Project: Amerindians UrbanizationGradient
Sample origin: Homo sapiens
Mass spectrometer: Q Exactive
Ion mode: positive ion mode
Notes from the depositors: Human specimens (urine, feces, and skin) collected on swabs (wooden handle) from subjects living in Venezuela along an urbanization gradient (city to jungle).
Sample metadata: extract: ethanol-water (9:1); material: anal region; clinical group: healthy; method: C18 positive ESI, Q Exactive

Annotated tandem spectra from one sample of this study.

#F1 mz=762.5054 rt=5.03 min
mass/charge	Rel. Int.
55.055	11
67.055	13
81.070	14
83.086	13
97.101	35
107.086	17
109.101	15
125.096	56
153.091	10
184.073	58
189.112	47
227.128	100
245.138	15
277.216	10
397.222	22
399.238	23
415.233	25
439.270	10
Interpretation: Level 4: C43H73NO8P+.
Peak assignments: m/z 277.216 C18H29O2+; m/z 245.138 C12H21O5+; m/z 227.128 C12H19O4+; m/z 189.112 C9H17O4+; m/z 184.073 C5H15NO4P+; m/z 153.091 C9H13O2+; m/z 109.101 C8H13+; m/z 107.086 C8H11+; m/z 97.101 C7H13+; m/z 83.086 C6H11+; m/z 81.070 C6H9+; m/z 67.055 C5H7+; m/z 55.055 C4H7+

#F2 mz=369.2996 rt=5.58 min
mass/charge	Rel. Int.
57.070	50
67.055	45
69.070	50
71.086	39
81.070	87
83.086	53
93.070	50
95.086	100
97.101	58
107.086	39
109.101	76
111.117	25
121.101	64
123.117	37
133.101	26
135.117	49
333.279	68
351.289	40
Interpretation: The ion is C22H41O4+. Confidence 0.99.
Peak assignments: m/z 351.289 C22H39O3+ (H2O lost); m/z 333.279 C22H37O2+ (2 H2O lost); m/z 135.117 C10H15+; m/z 123.117 C9H15+; m/z 111.117 C8H15+; m/z 109.101 C8H13+; m/z 107.086 C8H11+; m/z 97.101 C7H13+; m/z 95.086 C7H11+; m/z 93.070 C7H9+; m/z 83.086 C6H11+; m/z 81.070 C6H9+; m/z 71.086 C5H11+; m/z 69.070 C5H9+; m/z 67.055 C5H7+; m/z 57.070 C4H9+

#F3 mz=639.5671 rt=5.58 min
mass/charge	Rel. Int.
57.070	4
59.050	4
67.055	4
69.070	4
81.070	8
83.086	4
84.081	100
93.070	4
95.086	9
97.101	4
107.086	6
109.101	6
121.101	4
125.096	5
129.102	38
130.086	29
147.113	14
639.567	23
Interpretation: The ion is C38H75N2O5+. Confidence 0.93.
Peak assignments: m/z 639.567 precursor; m/z 147.113 C6H15N2O2+; m/z 130.086 C6H12NO2+; m/z 129.102 C6H13N2O+; m/z 109.101 C8H13+; m/z 107.086 C8H11+; m/z 97.101 C7H13+; m/z 95.086 C7H11+; m/z 93.070 C7H9+; m/z 84.081 C5H10N+; m/z 81.070 C6H9+; m/z 69.070 C5H9+

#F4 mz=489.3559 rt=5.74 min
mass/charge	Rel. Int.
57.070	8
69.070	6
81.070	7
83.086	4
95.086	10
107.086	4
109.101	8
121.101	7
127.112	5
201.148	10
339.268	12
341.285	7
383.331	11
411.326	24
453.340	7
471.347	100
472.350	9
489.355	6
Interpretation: Best ion formula, uncertain: C30H49O5+. Confidence 0.59.
Peak assignments: m/z 489.355 precursor; m/z 471.347 C30H47O4+ (H2O lost); m/z 411.326 C28H43O2+ (C2H6O3 lost); m/z 383.331 C27H43O+ (C3H6O4 lost); m/z 341.285 C24H37O+ (C6H12O4 lost); m/z 339.268 C24H35O+ (C6H14O4 lost); m/z 201.148 C11H21O3+; m/z 127.112 C8H15O+; m/z 109.101 C8H13+; m/z 107.086 C8H11+; m/z 95.086 C7H11+; m/z 83.086 C6H11+; m/z 81.070 C6H9+; m/z 69.070 C5H9+; m/z 57.070 C4H9+

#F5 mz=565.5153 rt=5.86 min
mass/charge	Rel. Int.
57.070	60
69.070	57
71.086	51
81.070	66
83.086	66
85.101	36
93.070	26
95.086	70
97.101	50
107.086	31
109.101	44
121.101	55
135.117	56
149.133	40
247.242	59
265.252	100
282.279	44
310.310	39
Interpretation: The ion is C36H69O4+. Confidence 0.98.
Peak assignments: m/z 265.252 C18H33O+; m/z 247.242 C18H31+; m/z 149.133 C11H17+; m/z 135.117 C10H15+; m/z 109.101 C8H13+; m/z 107.086 C8H11+; m/z 97.101 C7H13+; m/z 95.086 C7H11+; m/z 93.070 C7H9+; m/z 85.101 C6H13+; m/z 83.086 C6H11+; m/z 81.070 C6H9+; m/z 71.086 C5H11+; m/z 69.070 C5H9+; m/z 57.070 C4H9+

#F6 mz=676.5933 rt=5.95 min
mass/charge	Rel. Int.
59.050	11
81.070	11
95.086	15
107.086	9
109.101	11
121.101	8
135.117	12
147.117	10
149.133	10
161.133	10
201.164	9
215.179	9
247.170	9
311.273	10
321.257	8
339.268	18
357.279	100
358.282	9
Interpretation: C42H78NO5+; most likely C42H74O5 as [M+NH4]+. No structure assigned. Class: Steroids and steroid derivatives. Confidence 0.95.
Peak assignments: m/z 357.279 C24H37O2+; m/z 339.268 C24H35O+; m/z 321.257 C24H33+; m/z 311.273 C23H35+; m/z 247.170 C16H23O2+; m/z 215.179 C16H23+; m/z 201.164 C15H21+; m/z 161.133 C12H17+; m/z 149.133 C11H17+; m/z 147.117 C11H15+; m/z 135.117 C10H15+; m/z 109.101 C8H13+; m/z 107.086 C8H11+; m/z 95.086 C7H11+; m/z 81.070 C6H9+; m/z 59.050 C3H7O+
Possible structures for C42H74O5 [M+NH4]+ (probability): CCCCCCCCCCCCCCCCCC(=O)OC1CCC2(C)C(C1)CC(O)C1C2CCC2(C)C(C(C)CCC(=O)O)CCC12 (in silico) 7%; CCCCCCCCCCCCCCCCCC(=O)OC1CCC2(C)C(CCC3C2CC(O)C2(C)C(C(C)CCC(=O)O)CCC32)C1 4%; CCCCCCCCCCCCCCCC(=O)OC1CCC2(C)C(CCC3C2CC(O)C2(C)C(C(C)CCC(=O)OCC)CCC32)C1 (in silico) 3%; not listed 86%

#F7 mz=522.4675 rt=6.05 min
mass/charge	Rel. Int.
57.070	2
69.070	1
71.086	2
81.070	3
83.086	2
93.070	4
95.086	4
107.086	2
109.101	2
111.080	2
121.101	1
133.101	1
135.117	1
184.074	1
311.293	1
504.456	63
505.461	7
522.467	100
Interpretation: Level 4: C29H65NO4P+.
Peak assignments: m/z 522.467 precursor; m/z 504.456 C29H63NO3P+ (H2O lost); m/z 95.086 C7H11+; m/z 93.070 C7H9+; m/z 81.070 C6H9+

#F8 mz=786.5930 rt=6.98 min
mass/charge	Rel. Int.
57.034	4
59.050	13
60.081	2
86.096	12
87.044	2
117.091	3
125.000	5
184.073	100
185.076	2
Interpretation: The ion is C44H85NO8P+. Class: Glycerophospholipids. Confidence 1.00.
Peak assignments: m/z 184.073 C5H15NO4P+; m/z 125.000 C2H6O4P+; m/z 86.096 C5H12N+; m/z 59.050 C3H7O+; m/z 57.034 C3H5O+

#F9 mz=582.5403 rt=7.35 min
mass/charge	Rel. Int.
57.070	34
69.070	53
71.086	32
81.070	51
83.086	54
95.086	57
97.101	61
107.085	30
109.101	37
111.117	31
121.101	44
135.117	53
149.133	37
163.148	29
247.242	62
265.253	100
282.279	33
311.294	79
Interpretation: The ion is C36H72NO4+. Class: Fatty Acyls. Confidence 0.99.
Peak assignments: m/z 311.294 C20H39O2+; m/z 282.279 C18H36NO+; m/z 265.253 C18H33O+; m/z 247.242 C18H31+; m/z 163.148 C12H19+; m/z 149.133 C11H17+; m/z 135.117 C10H15+; m/z 111.117 C8H15+; m/z 109.101 C8H13+; m/z 107.085 C8H11+; m/z 97.101 C7H13+; m/z 95.086 C7H11+; m/z 83.086 C6H11+; m/z 81.070 C6H9+; m/z 71.086 C5H11+; m/z 69.070 C5H9+; m/z 57.070 C4H9+

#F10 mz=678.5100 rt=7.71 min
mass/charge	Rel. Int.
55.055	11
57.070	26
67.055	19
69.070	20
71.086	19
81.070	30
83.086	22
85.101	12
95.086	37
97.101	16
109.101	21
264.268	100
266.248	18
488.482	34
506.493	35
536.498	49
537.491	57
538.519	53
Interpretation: Lipid: PE 31:0 (C36H72NO8P, [M+H]+). Only the total of carbons and double bonds is known.
Peak assignments: m/z 538.519 C34H68NO3+ (C2H5O5P lost); m/z 537.491 C34H65O4+ (C2H8NO4P lost); m/z 506.493 C33H64NO2+ (C3H9O6P lost); m/z 488.482 C33H62NO+ (C3H11O7P lost); m/z 266.248 C17H32NO+; m/z 264.268 C18H34N+; m/z 109.101 C8H13+; m/z 97.101 C7H13+; m/z 95.086 C7H11+; m/z 85.101 C6H13+; m/z 83.086 C6H11+; m/z 81.070 C6H9+; m/z 71.086 C5H11+; m/z 69.070 C5H9+; m/z 67.055 C5H7+; m/z 57.070 C4H9+; m/z 55.055 C4H7+

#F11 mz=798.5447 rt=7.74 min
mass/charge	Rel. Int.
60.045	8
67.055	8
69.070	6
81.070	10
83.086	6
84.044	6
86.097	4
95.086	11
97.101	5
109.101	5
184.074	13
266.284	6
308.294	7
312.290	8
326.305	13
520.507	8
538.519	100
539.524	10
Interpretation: C40H81NO12P+; most likely C40H80NO12P as [M+H]+. No structure assigned. Class: Sphingolipids. Confidence 0.94.
Peak assignments: m/z 538.519 C34H68NO3+; m/z 520.507 C34H66NO2+; m/z 326.305 C20H40NO2+; m/z 312.290 C19H38NO2+; m/z 308.294 C20H38NO+; m/z 266.284 C18H36N+; m/z 184.074 C5H15NO4P+; m/z 109.101 C8H13+; m/z 97.101 C7H13+; m/z 95.086 C7H11+; m/z 86.097 C5H12N+; m/z 84.044 C4H6NO+; m/z 83.086 C6H11+; m/z 81.070 C6H9+; m/z 69.070 C5H9+; m/z 67.055 C5H7+; m/z 60.045 C2H6NO+

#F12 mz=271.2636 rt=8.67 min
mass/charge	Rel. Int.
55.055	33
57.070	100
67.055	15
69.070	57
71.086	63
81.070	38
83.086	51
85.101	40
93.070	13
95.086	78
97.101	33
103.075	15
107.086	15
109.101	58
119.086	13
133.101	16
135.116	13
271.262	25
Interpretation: C17H35O2+; most likely C17H34O2 as [M+H]+. No structure assigned. Class: Fatty Acyls. Confidence 0.94.
Peak assignments: m/z 271.262 precursor; m/z 135.116 C10H15+ (C7H20O2 lost); m/z 109.101 C8H13+ (C9H22O2 lost); m/z 107.086 C8H11+ (C9H24O2 lost); m/z 103.075 C5H11O2+ (C12H24 lost); m/z 97.101 C7H13+ (C10H22O2 lost); m/z 95.086 C7H11+ (C10H24O2 lost); m/z 93.070 C7H9+ (C10H26O2 lost); m/z 85.101 C6H13+ (C11H22O2 lost); m/z 83.086 C6H11+ (C11H24O2 lost); m/z 81.070 C6H9+ (C11H26O2 lost); m/z 71.086 C5H11+; m/z 69.070 C5H9+; m/z 67.055 C5H7+; m/z 57.070 C4H9+; m/z 55.055 C4H7+
Possible structures for C17H34O2 [M+H]+ (probability): Methyl hexadecanoate, CCCCCCCCCCCCCCCC(=O)OC 30%; not listed 70%
